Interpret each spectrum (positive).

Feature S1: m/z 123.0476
[55.055,5] (C4H7+ loss of H4O2S),[56.965,7],[59.050,7] (C3H7O+ loss of CH4OS),[62.991,36] (CH3OS+ loss of C3H8O),
[65.006,8] (CH5OS+ loss of C3H6O),[67.055,13],[75.027,3],[77.006,40] (C2H5OS+ loss of C2H6O),
[81.034,4],[95.050,8],[105.037,100] (C4H9OS+ loss of H2O),[123.046,11]
Annotation: Likely formula C4H10O2S ([M+H]+, ion C4H11O2S+). Estimated probability 0.93. RT = 19 s.
Ranked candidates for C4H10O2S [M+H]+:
0.09 3-methylsulfinylpropan-1-ol, C[S+]([O-])CCCO (in silico)
0.03 Thiodiglycol, OCCSCCO
0.88 none of these

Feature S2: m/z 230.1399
[62.890,5],[62.954,4],[82.065,6] (C5H8N+),[92.945,6],
[124.087,12] (C6H10N3+),[148.086,15] (C8H10N3+ loss of C4H6N2),[189.114,6] (C10H13N4+ loss of C2H3N),[230.140,100] (precursor)
Annotation: Composition C12H16N5+; not identified further. Likely class: Diazines. Estimated probability 0.99. RT = 493 s

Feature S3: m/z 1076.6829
[87.050,2],[303.344,5],[320.230,16],[365.254,7],
[366.238,5],[391.269,21],[463.252,11],[481.263,22],
[562.318,2],[590.412,4],[594.348,14],[644.251,3],
[652.318,3],[689.479,11],[707.431,19],[760.514,14],
[832.499,17] (C36H71N7NaO13+),[850.521,12],[963.605,15],[1076.682,100] (precursor)
Annotation: Composition C53H95N7NaO14+; not identified further. Likely class: Carboxylic acids and derivatives. Estimated probability 0.93. RT = 363 s

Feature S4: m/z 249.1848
[71.050,13] (C4H7O+),[80.058,5],[121.101,20] (C9H13+),[135.116,6] (C10H15+),
[141.980,6],[153.167,6],[163.112,6] (C11H15O+ loss of C5H10O),[166.896,5],
[179.143,30] (C12H19O+ loss of C4H6O),[212.224,6],[223.096,19],[249.185,100] (precursor)
Annotation: Composition C16H25O2+; not identified further. Estimated probability 0.95. RT = 318 s.
Ranked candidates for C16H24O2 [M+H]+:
0.22 C=C(C(=O)OC)C1CCC2(C)CCCC(C)=C2C1
0.05 CC1=C2CCC(C)(C=O)C(=O)CC(CC1)C2(C)C
0.04 12-(2-methylpropanoyl)tricyclo[6.3.1.01,6]dodecan-10-one, CC(C)C(=O)C1C2CC(=O)CC13CCCCC3C2
0.69 none of these

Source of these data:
The study covers: Botrytis cinerea, Bacillus subtilis
Instrument: Q Exactive HF
Sample: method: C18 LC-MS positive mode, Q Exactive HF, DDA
Title: Botrytis-Bacillus - Interaction
Keywords: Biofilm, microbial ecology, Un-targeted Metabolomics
